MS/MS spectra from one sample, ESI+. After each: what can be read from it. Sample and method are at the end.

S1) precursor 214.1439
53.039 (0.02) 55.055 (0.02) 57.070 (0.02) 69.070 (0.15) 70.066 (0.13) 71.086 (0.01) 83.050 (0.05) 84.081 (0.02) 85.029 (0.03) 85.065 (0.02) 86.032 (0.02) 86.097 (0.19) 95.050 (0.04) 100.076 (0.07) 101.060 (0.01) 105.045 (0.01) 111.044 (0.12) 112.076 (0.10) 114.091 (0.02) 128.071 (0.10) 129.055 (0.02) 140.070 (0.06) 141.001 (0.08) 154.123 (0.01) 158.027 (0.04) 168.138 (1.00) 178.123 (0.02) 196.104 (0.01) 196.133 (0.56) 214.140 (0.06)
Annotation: Composition C11H20NO3+; not identified further. (p = 1.00). Retention 250 s.
Fragment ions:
69.070: C5H9+ loss of C6H11NO3
70.066: C4H8N+ loss of C7H12O3
83.050: C5H7O+ loss of C6H13NO2
86.097: C5H12N+ loss of C6H8O3
100.076: C5H10NO+ loss of C6H10O2
111.044: C6H7O2+ loss of C5H13NO
112.076: C6H10NO+ loss of C5H10O2
128.071: C6H10NO2+ loss of C5H10O
140.070: C7H10NO2+ loss of C4H10O
168.138: C10H18NO+ loss of CH2O2
196.133: C11H18NO2+ loss of H2O

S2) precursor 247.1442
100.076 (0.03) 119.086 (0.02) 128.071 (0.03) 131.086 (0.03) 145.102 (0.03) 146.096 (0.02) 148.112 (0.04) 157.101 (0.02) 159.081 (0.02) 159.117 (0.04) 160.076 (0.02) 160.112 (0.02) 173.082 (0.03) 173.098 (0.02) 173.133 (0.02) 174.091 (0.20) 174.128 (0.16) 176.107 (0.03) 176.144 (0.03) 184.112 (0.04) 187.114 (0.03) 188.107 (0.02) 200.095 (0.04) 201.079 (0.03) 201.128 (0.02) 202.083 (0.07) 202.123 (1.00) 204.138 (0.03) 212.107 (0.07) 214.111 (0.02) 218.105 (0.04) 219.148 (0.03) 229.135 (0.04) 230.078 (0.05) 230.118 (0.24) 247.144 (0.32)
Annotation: Composition C14H19N2O2+; not identified further. (p = 1.00). Retention 256 s.
Fragment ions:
159.117: C12H15+ loss of C2H4N2O2
174.091: C11H12NO+ loss of C3H7NO
174.128: C12H16N+ loss of C2H3NO2
202.123: C13H16NO+ loss of CH3NO
212.107: C14H14NO+ loss of H2O + NH3
230.118: C14H16NO2+ loss of NH3
247.144: C14H19N2O2+ precursor

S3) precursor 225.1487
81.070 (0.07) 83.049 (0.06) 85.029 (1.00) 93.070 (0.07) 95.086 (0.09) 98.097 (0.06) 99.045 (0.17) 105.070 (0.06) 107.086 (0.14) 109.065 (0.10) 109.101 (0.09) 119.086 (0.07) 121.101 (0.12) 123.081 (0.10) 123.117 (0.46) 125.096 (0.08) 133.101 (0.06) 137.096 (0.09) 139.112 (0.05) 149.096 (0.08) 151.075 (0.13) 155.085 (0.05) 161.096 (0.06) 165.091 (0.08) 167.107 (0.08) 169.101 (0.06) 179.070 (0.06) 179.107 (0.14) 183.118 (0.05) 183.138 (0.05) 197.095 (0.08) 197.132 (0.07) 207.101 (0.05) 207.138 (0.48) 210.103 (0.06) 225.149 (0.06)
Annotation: Composition C13H21O3+; not identified further. (p = 1.00). Retention 264 s.
Fragment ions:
81.070: C6H9+ loss of C7H12O3
83.049: C5H7O+ loss of C8H14O2
85.029: C4H5O2+ loss of C9H16O
93.070: C7H9+ loss of C6H12O3
95.086: C7H11+ loss of C6H10O3
99.045: C5H7O2+ loss of C8H14O
105.070: C8H9+ loss of C5H12O3
107.086: C8H11+ loss of C5H10O3
109.065: C7H9O+ loss of C6H12O2
109.101: C8H13+ loss of C5H8O3
119.086: C9H11+ loss of C4H10O3
121.101: C9H13+ loss of C4H8O3
123.081: C8H11O+ loss of C5H10O2
123.117: C9H15+ loss of C4H6O3
125.096: C8H13O+ loss of C5H8O2
133.101: C10H13+ loss of C3H8O3
137.096: C9H13O+ loss of C4H8O2
139.112: C9H15O+ loss of C4H6O2
149.096: C10H13O+ loss of C3H8O2
151.075: C9H11O2+ loss of C4H10O
155.085: C12H11+ loss of CH10O3
161.096: C11H13O+ loss of C2H8O2
165.091: C10H13O2+ loss of C3H8O
167.107: C10H15O2+ loss of C3H6O
179.107: C11H15O2+ loss of C2H6O
183.138: C11H19O2+ loss of C2H2O
207.138: C13H19O2+ loss of H2O
225.149: C13H21O3+ precursor

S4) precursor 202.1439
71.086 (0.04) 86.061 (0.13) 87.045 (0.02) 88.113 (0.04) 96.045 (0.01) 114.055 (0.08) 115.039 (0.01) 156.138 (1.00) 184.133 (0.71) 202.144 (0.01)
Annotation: C10H20NO3+; most likely C10H19NO3 as [M+H]+. No structure assigned. (p = 0.99). Retention 266 s.
Fragment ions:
71.086: C5H11+ loss of C5H9NO3
86.061: C4H8NO+ loss of C6H12O2
88.113: C5H14N+ loss of C5H6O3
114.055: C5H8NO2+ loss of C5H12O
156.138: C9H18NO+ loss of CH2O2
184.133: C10H18NO2+ loss of H2O
202.144: C10H20NO3+ precursor
Structure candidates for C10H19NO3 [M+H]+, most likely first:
5-oxo-5-(pentylamino)pentanoic acid, CCCCCNC(=O)CCCC(=O)O 0.06
5-(3-methylbutylamino)-5-oxopentanoic acid, CC(C)CCNC(=O)CCCC(=O)O 0.04
something else 0.90

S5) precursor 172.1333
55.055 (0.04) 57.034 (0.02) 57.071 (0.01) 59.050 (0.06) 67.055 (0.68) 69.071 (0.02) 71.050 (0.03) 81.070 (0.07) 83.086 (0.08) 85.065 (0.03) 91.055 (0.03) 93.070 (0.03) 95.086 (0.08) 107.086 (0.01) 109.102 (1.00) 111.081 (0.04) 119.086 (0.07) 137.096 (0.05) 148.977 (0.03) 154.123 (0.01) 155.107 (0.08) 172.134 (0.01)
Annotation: Composition C9H18NO2+; not identified further. (p = 1.00). Retention 299 s.
Fragment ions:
55.055: C4H7+ loss of C5H11NO2
59.050: C3H7O+ loss of C6H11NO
67.055: C5H7+ loss of C4H11NO2
81.070: C6H9+ loss of C3H9NO2
83.086: C6H11+ loss of C3H7NO2
95.086: C7H11+ loss of C2H7NO2
109.102: C8H13+ loss of CH5NO2
119.086: C9H11+ loss of 2 H2O + NH3
137.096: C9H13O+ loss of H2O + NH3
155.107: C9H15O2+ loss of NH3
172.134: C9H18NO2+ precursor

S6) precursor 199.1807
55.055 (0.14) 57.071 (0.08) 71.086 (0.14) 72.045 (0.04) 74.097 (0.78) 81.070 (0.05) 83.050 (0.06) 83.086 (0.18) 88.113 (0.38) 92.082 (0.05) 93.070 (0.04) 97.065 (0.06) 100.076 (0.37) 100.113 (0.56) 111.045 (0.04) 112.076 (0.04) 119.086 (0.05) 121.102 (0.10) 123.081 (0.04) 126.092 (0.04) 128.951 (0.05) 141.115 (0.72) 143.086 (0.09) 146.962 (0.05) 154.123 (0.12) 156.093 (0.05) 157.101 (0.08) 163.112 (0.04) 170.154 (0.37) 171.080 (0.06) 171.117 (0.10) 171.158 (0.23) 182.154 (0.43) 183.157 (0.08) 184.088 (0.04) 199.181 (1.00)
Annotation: C11H23N2O+; most likely C11H22N2O as [M+H]+. No structure assigned. (p = 0.73). Retention 313 s.
Fragment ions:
55.055: C4H7+ loss of C7H16N2O
57.071: C4H9+ loss of C7H14N2O
71.086: C5H11+ loss of C6H12N2O
72.045: C3H6NO+ loss of C8H17N
74.097: C4H12N+ loss of C7H11NO
81.070: C6H9+ loss of C5H14N2O
83.050: C5H7O+ loss of C6H16N2
83.086: C6H11+ loss of C5H12N2O
88.113: C5H14N+ loss of C6H9NO
93.070: C7H9+ loss of C4H14N2O
97.065: C6H9O+ loss of C5H14N2
100.076: C5H10NO+ loss of C6H13N
100.113: C6H14N+ loss of C5H9NO
112.076: C6H10NO+ loss of C5H13N
121.102: C9H13+ loss of C2H10N2O
126.092: C7H12NO+ loss of C4H11N
154.123: C9H16NO+ loss of C2H7N
170.154: C10H20NO+ loss of CH3N
182.154: C11H20NO+ loss of NH3
199.181: C11H23N2O+ precursor

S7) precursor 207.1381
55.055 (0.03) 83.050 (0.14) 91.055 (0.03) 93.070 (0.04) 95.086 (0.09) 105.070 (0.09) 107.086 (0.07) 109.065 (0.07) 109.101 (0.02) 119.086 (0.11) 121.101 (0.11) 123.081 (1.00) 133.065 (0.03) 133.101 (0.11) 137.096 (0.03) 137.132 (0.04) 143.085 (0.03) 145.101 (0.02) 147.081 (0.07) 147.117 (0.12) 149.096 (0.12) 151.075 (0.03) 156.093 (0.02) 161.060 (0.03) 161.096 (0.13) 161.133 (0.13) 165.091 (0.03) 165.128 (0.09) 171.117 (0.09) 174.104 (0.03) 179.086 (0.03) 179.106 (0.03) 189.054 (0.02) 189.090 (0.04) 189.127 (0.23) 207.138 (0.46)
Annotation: Composition C13H19O2+; not identified further. (p = 1.00). Retention 322 s.
Fragment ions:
83.050: C5H7O+ loss of C8H12O
93.070: C7H9+ loss of C6H10O2
95.086: C7H11+ loss of C6H8O2
105.070: C8H9+ loss of C5H10O2
107.086: C8H11+ loss of C5H8O2
109.065: C7H9O+ loss of C6H10O
119.086: C9H11+ loss of C4H8O2
121.101: C9H13+ loss of C4H6O2
123.081: C8H11O+ loss of C5H8O
133.101: C10H13+ loss of C3H6O2
137.132: C10H17+ loss of C3H2O2
147.081: C10H11O+ loss of C3H8O
147.117: C11H15+ loss of C2H4O2
149.096: C10H13O+ loss of C3H6O
161.096: C11H13O+ loss of C2H6O
161.133: C12H17+ loss of CH2O2
165.128: C11H17O+ loss of C2H2O
171.117: C13H15+ loss of 2 H2O
189.127: C13H17O+ loss of H2O
207.138: C13H19O2+ precursor
Structure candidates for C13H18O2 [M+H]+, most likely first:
4-Oxo-b-ionone, CC(=O)C=CC1=C(C)C(=O)CCC1(C)C 0.08
3,5,5-trimethyl-4-[(E)-3-oxobut-1-enyl]cyclohex-2-en-1-one, CC(=O)C=CC1C(C)=CC(=O)CC1(C)C 0.05
CC1=CCC2(O1)C(C)=CC(=O)CC2(C)C 0.05
something else 0.82

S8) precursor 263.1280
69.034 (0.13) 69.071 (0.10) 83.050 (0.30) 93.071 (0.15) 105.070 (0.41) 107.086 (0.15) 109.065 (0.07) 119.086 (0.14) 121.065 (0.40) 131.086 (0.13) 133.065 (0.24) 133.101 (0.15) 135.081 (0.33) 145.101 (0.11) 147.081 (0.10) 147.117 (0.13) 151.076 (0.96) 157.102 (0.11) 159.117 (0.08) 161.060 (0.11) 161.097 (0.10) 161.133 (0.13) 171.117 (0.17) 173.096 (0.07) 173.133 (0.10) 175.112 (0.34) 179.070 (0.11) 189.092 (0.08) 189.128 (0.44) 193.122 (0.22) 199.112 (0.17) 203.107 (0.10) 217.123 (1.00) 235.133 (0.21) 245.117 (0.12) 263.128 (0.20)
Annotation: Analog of 7alpha-Hydroxydehydrocostus lactone (C=C1CCC2(O)C(=C)C(=O)OC2C2C(=C)CCC12); mass difference +15.9949, +O. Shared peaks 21, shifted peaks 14. Likely C15H18O4, observed as [M+H]+. The scaffold is a hypothesis. Retention 336 s.
Fragment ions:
69.034: C4H5O+ loss of C11H14O3
69.071: C5H9+ loss of C10H10O4
83.050: C5H7O+ loss of C10H12O3
93.071: C7H9+ loss of C8H10O4
105.070: C8H9+ loss of C7H10O4
107.086: C8H11+ loss of C7H8O4
109.065: C7H9O+ loss of C8H10O3
119.086: C9H11+ loss of C6H8O4
121.065: C8H9O+ loss of C7H10O3
131.086: C10H11+ loss of C5H8O4
133.065: C9H9O+ loss of C6H10O3
133.101: C10H13+ loss of C5H6O4
135.081: C9H11O+ loss of C6H8O3
145.101: C11H13+ loss of C4H6O4
147.081: C10H11O+ loss of C5H8O3
147.117: C11H15+ loss of C4H4O4
151.076: C9H11O2+ loss of C6H8O2
157.102: C12H13+ loss of C3H6O4
159.117: C12H15+ loss of C3H4O4
161.097: C11H13O+ loss of C4H6O3
173.096: C12H13O+ loss of C3H6O3
173.133: C13H17+ loss of C2H2O4
175.112: C12H15O+ loss of C3H4O3
189.092: C12H13O2+ loss of C3H6O2
189.128: C13H17O+ loss of C2H2O3
193.122: C12H17O2+ loss of C3H2O2
199.112: C14H15O+ loss of CH2O2 + H2O
203.107: C13H15O2+ loss of C2H4O2
217.123: C14H17O2+ loss of CH2O2
235.133: C14H19O3+ loss of CO
245.117: C15H17O3+ loss of H2O
263.128: C15H19O4+ precursor

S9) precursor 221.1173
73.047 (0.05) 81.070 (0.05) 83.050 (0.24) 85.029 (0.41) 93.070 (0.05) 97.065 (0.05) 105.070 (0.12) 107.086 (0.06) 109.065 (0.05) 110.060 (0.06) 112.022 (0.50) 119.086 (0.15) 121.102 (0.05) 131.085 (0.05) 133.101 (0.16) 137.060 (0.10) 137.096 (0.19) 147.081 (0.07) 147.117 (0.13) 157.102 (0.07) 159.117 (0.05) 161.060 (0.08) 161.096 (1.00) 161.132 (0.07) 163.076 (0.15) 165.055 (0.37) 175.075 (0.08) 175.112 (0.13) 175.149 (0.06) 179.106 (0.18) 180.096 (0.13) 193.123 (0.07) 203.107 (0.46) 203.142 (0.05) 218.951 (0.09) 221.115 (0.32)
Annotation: Composition C13H17O3+; not identified further. (p = 1.00). Retention 350 s.
Fragment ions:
81.070: C6H9+ loss of C7H8O3
83.050: C5H7O+ loss of C8H10O2
85.029: C4H5O2+ loss of C9H12O
93.070: C7H9+ loss of C6H8O3
97.065: C6H9O+ loss of C7H8O2
105.070: C8H9+ loss of C5H8O3
107.086: C8H11+ loss of C5H6O3
109.065: C7H9O+ loss of C6H8O2
119.086: C9H11+ loss of C4H6O3
121.102: C9H13+ loss of C4H4O3
131.085: C10H11+ loss of C3H6O3
133.101: C10H13+ loss of C3H4O3
137.060: C8H9O2+ loss of C5H8O
137.096: C9H13O+ loss of C4H4O2
147.081: C10H11O+ loss of C3H6O2
147.117: C11H15+ loss of C2H2O3
157.102: C12H13+ loss of CH2O2 + H2O
159.117: C12H15+ loss of CH2O3
161.060: C10H9O2+ loss of C3H8O
161.096: C11H13O+ loss of C2H4O2
163.076: C10H11O2+ loss of C3H6O
165.055: C9H9O3+ loss of C4H8
175.075: C11H11O2+ loss of C2H6O
175.112: C12H15O+ loss of CH2O2
179.106: C11H15O2+ loss of C2H2O
193.123: C12H17O2+ loss of CO
203.107: C13H15O2+ loss of H2O
Structure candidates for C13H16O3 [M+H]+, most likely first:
CC(=O)C=CC12OC1(C)C=CC(=O)C2(C)C 0.18
something else 0.82

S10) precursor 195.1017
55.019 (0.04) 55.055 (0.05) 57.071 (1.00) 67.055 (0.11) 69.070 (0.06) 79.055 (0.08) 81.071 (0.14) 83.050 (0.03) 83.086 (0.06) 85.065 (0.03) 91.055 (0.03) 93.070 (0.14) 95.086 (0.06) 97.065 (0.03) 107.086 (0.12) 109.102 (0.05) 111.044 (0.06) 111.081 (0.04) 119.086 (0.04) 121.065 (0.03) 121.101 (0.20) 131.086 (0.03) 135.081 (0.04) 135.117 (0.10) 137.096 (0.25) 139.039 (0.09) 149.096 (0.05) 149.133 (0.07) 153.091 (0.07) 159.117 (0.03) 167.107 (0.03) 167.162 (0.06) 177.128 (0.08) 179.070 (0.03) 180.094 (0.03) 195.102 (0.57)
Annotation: C11H15O3+; most likely C11H14O3 as [M+H]+. No structure assigned. (p = 0.95). Retention 358 s.
Fragment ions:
55.055: C4H7+ loss of C7H8O3
57.071: C4H9+ loss of C7H6O3
67.055: C5H7+ loss of C6H8O3
69.070: C5H9+ loss of C6H6O3
79.055: C6H7+ loss of C5H8O3
81.071: C6H9+ loss of C5H6O3
83.086: C6H11+ loss of C5H4O3
93.070: C7H9+ loss of C4H6O3
95.086: C7H11+ loss of C4H4O3
107.086: C8H11+ loss of C3H4O3
109.102: C8H13+ loss of C3H2O3
111.044: C6H7O2+ loss of C5H8O
111.081: C7H11O+ loss of C4H4O2
121.101: C9H13+ loss of C2H2O3
135.081: C9H11O+ loss of C2H4O2
137.096: C9H13O+ loss of C2H2O2
139.039: C7H7O3+ loss of C4H8
149.096: C10H13O+ loss of CH2O2
153.091: C9H13O2+ loss of C2H2O
195.102: C11H15O3+ precursor

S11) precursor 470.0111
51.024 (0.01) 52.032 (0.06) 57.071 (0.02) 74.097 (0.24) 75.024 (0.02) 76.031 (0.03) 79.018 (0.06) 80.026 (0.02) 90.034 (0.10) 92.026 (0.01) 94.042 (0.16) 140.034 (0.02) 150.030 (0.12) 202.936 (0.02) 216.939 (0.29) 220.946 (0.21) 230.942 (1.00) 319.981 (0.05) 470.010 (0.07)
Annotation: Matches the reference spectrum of Iodonitrotetrazolium. Formula C19H13IN5O2, ion [M]+, structure O=[N+]([O-])c1ccc(-[n+]2nc(-c3ccccc3)nn2-c2ccc(I)cc2)cc1. Retention 389 s.

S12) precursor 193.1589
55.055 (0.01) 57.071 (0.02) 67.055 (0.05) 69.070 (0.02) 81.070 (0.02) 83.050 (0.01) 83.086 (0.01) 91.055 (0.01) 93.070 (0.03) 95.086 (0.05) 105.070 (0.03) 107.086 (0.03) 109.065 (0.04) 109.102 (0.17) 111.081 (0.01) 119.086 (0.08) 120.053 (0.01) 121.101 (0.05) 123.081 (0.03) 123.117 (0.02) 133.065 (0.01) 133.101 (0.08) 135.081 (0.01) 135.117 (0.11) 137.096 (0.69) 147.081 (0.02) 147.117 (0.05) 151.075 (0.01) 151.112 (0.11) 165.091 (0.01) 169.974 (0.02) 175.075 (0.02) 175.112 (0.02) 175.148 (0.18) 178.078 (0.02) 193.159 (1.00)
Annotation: Level 3: related to the [M+H]+ ion of Cashmeran, CC1C(C)(C)C2=C(C(=O)CCC2)C1(C)C, with -CH2 (-14.0157 Da). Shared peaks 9, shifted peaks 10. Formula C13H20O, [M+H]+. Most simply one CH2 fewer (demethylated form or lower homolog), position undetermined. Treat the relationship as a lead only. Retention 396 s.
Fragment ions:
55.055: C4H7+ loss of C9H14O
67.055: C5H7+ loss of C8H14O
69.070: C5H9+ loss of C8H12O
81.070: C6H9+ loss of C7H12O
83.086: C6H11+ loss of C7H10O
91.055: C7H7+ loss of C6H14O
93.070: C7H9+ loss of C6H12O
95.086: C7H11+ loss of C6H10O
105.070: C8H9+ loss of C5H12O
107.086: C8H11+ loss of C5H10O
109.065: C7H9O+ loss of C6H12
109.102: C8H13+ loss of C5H8O
119.086: C9H11+ loss of C4H10O
121.101: C9H13+ loss of C4H8O
123.081: C8H11O+ loss of C5H10
123.117: C9H15+ loss of C4H6O
133.101: C10H13+ loss of C3H8O
135.117: C10H15+ loss of C3H6O
137.096: C9H13O+ loss of C4H8
147.117: C11H15+ loss of C2H6O
151.112: C10H15O+ loss of C3H6
175.148: C13H19+ loss of H2O
193.159: C13H21O+ precursor

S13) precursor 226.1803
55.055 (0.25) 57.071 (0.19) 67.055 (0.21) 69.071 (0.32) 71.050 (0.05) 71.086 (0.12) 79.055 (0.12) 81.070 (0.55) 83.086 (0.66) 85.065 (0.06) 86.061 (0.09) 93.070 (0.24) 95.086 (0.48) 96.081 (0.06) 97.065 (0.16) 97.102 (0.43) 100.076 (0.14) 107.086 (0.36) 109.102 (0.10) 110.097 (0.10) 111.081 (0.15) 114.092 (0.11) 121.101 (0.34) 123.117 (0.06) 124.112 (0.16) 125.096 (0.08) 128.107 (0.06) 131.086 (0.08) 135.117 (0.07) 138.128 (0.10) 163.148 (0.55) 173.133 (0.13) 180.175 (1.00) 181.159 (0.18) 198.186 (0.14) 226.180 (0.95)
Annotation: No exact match. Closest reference: FA 13:1;O2 ([M+H-H2O]+ 227.1642), shifted by -0.9840 (+HN -O). 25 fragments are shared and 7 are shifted. That gives C13H24NO2+. Most simply O replaced by NH (such as acid to amide), position undetermined. The link is tentative. Retention 406 s.
Fragment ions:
55.055: C4H7+ loss of C9H17NO2
57.071: C4H9+ loss of C9H15NO2
67.055: C5H7+ loss of C8H17NO2
69.071: C5H9+ loss of C8H15NO2
71.050: C4H7O+ loss of C9H17NO
71.086: C5H11+ loss of C8H13NO2
79.055: C6H7+ loss of C7H17NO2
81.070: C6H9+ loss of C7H15NO2
83.086: C6H11+ loss of C7H13NO2
85.065: C5H9O+ loss of C8H15NO
93.070: C7H9+ loss of C6H15NO2
95.086: C7H11+ loss of C6H13NO2
96.081: C6H10N+ loss of C7H14O2
97.065: C6H9O+ loss of C7H15NO
97.102: C7H13+ loss of C6H11NO2
100.076: C5H10NO+ loss of C8H14O
107.086: C8H11+ loss of C5H13NO2
109.102: C8H13+ loss of C5H11NO2
110.097: C7H12N+ loss of C6H12O2
111.081: C7H11O+ loss of C6H13NO
114.092: C6H12NO+ loss of C7H12O
121.101: C9H13+ loss of C4H11NO2
123.117: C9H15+ loss of C4H9NO2
124.112: C8H14N+ loss of C5H10O2
125.096: C8H13O+ loss of C5H11NO
128.107: C7H14NO+ loss of C6H10O
135.117: C10H15+ loss of C3H9NO2
138.128: C9H16N+ loss of C4H8O2
163.148: C12H19+ loss of CH5NO2
180.175: C12H22N+ loss of CH2O2
181.159: C12H21O+ loss of CH3NO
226.180: C13H24NO2+ precursor

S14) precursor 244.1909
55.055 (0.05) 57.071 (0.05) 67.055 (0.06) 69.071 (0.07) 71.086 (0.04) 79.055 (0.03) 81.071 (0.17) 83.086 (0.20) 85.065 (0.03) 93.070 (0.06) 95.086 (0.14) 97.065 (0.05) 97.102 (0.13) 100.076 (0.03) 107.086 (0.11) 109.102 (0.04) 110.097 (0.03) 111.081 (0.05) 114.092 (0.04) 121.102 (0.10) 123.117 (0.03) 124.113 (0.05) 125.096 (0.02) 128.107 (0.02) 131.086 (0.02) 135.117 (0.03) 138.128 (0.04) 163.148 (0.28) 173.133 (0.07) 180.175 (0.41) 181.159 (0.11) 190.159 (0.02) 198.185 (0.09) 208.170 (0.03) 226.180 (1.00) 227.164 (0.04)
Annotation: C13H26NO3+; most likely C13H25NO3 as [M+H]+. No structure assigned. Class: Fatty Acyls. (p = 0.98). Retention 406 s.
Fragment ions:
55.055: C4H7+ loss of C9H19NO3
57.071: C4H9+ loss of C9H17NO3
67.055: C5H7+ loss of C8H19NO3
69.071: C5H9+ loss of C8H17NO3
81.071: C6H9+ loss of C7H17NO3
83.086: C6H11+ loss of C7H15NO3
93.070: C7H9+ loss of C6H17NO3
95.086: C7H11+ loss of C6H15NO3
97.065: C6H9O+ loss of C7H17NO2
97.102: C7H13+ loss of C6H13NO3
107.086: C8H11+ loss of C5H15NO3
111.081: C7H11O+ loss of C6H15NO2
121.102: C9H13+ loss of C4H13NO3
124.113: C8H14N+ loss of C5H12O3
163.148: C12H19+ loss of CH7NO3
173.133: C13H17+ loss of H9NO3
180.175: C12H22N+ loss of CH2O2 + H2O
181.159: C12H21O+ loss of CH5NO2
198.185: C12H24NO+ loss of CH2O2
226.180: C13H24NO2+ loss of H2O
Structure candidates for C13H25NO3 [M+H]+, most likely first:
13-amino-13-oxotridecanoic acid, NC(=O)CCCCCCCCCCCC(=O)O (in silico) 0.21
something else 0.79

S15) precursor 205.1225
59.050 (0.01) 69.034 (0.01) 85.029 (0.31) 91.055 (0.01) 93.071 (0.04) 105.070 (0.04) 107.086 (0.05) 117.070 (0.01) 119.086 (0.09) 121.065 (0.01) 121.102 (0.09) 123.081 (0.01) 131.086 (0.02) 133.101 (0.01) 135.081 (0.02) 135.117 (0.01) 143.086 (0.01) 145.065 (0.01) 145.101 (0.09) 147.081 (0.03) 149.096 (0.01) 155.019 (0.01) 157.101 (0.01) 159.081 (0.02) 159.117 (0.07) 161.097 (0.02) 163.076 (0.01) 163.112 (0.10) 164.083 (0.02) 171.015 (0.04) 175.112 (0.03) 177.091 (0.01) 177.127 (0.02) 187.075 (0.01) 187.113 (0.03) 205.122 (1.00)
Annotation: Composition C13H17O2+; not identified further. (p = 1.00). Retention 425 s.
Fragment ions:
85.029: C4H5O2+ loss of C9H12
93.071: C7H9+ loss of C6H8O2
105.070: C8H9+ loss of C5H8O2
107.086: C8H11+ loss of C5H6O2
117.070: C9H9+ loss of C4H8O2
119.086: C9H11+ loss of C4H6O2
121.102: C9H13+ loss of C4H4O2
123.081: C8H11O+ loss of C5H6O
131.086: C10H11+ loss of C3H6O2
133.101: C10H13+ loss of C3H4O2
135.081: C9H11O+ loss of C4H6O
135.117: C10H15+ loss of C3H2O2
145.101: C11H13+ loss of C2H4O2
147.081: C10H11O+ loss of C3H6O
159.081: C11H11O+ loss of C2H6O
159.117: C12H15+ loss of CH2O2
161.097: C11H13O+ loss of C2H4O
163.076: C10H11O2+ loss of C3H6
163.112: C11H15O+ loss of C2H2O
175.112: C12H15O+ loss of CH2O
177.127: C12H17O+ loss of CO
187.113: C13H15O+ loss of H2O
205.122: C13H17O2+ precursor

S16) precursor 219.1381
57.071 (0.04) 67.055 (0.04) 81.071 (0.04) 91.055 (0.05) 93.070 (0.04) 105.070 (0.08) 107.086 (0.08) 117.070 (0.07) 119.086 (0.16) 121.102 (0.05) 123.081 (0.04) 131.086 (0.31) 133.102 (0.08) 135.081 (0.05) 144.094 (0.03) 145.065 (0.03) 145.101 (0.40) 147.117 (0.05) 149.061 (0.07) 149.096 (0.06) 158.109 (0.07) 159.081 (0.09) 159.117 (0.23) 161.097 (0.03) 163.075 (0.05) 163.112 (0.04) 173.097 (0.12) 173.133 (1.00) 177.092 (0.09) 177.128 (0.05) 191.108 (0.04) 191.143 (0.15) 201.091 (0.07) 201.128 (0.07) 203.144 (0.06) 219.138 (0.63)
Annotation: Composition C14H19O2+; not identified further. (p = 1.00). Retention 427 s.
Fragment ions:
81.071: C6H9+ loss of C8H10O2
91.055: C7H7+ loss of C7H12O2
93.070: C7H9+ loss of C7H10O2
105.070: C8H9+ loss of C6H10O2
107.086: C8H11+ loss of C6H8O2
117.070: C9H9+ loss of C5H10O2
119.086: C9H11+ loss of C5H8O2
121.102: C9H13+ loss of C5H6O2
131.086: C10H11+ loss of C4H8O2
133.102: C10H13+ loss of C4H6O2
135.081: C9H11O+ loss of C5H8O
145.101: C11H13+ loss of C3H6O2
147.117: C11H15+ loss of C3H4O2
149.061: C9H9O2+ loss of C5H10
149.096: C10H13O+ loss of C4H6O
159.081: C11H11O+ loss of C3H8O
159.117: C12H15+ loss of C2H4O2
163.075: C10H11O2+ loss of C4H8
173.097: C12H13O+ loss of C2H6O
173.133: C13H17+ loss of CH2O2
177.092: C11H13O2+ loss of C3H6
177.128: C12H17O+ loss of C2H2O
191.108: C12H15O2+ loss of C2H4
191.143: C13H19O+ loss of CO
201.128: C14H17O+ loss of H2O
219.138: C14H19O2+ precursor

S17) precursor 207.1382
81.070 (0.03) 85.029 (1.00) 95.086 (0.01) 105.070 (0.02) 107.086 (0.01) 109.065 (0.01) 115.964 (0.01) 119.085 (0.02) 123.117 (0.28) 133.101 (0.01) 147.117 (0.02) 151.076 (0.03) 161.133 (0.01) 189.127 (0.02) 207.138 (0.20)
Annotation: Composition C13H19O2+; not identified further. (p = 1.00). Retention 431 s.
Fragment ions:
85.029: C4H5O2+ loss of C9H14
123.117: C9H15+ loss of C4H4O2
207.138: C13H19O2+ precursor

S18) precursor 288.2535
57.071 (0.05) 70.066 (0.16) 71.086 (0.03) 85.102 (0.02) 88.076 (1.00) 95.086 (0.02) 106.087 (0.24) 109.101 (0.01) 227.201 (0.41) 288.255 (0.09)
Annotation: [M+H]+ of Lauryl diethanolamide (C16H33NO3); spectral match. CCCCCCCCCCCC(=O)N(CCO)CCO Branching and double-bond position are not determined by this spectrum. Retention 441 s.
Fragment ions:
70.066: C4H8N+
71.086: C5H11+
85.102: C6H13+
88.076: C4H10NO+
95.086: C7H11+ loss of C9H23NO3
106.087: C4H12NO2+ loss of C12H22O
109.101: C8H13+ loss of C8H21NO3
227.201: C14H27O2+ loss of C2H7NO
288.255: C16H34NO3+ precursor

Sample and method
Source given for the study: environmental samples
Acquired on: Q Exactive HF
Preparation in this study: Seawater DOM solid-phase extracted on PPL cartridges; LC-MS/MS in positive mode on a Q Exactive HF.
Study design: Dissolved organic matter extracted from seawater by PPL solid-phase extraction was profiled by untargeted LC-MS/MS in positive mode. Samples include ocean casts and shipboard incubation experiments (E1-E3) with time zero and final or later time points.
Method: LC-MS/MS positive mode, Q Exactive HF
Extract: PPL solid-phase extraction
Material: seawater dissolved organic matter
Setting: incubation experiment E1
Study: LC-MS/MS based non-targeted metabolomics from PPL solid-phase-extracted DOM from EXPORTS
Tags: DOM, LC-MS/MS
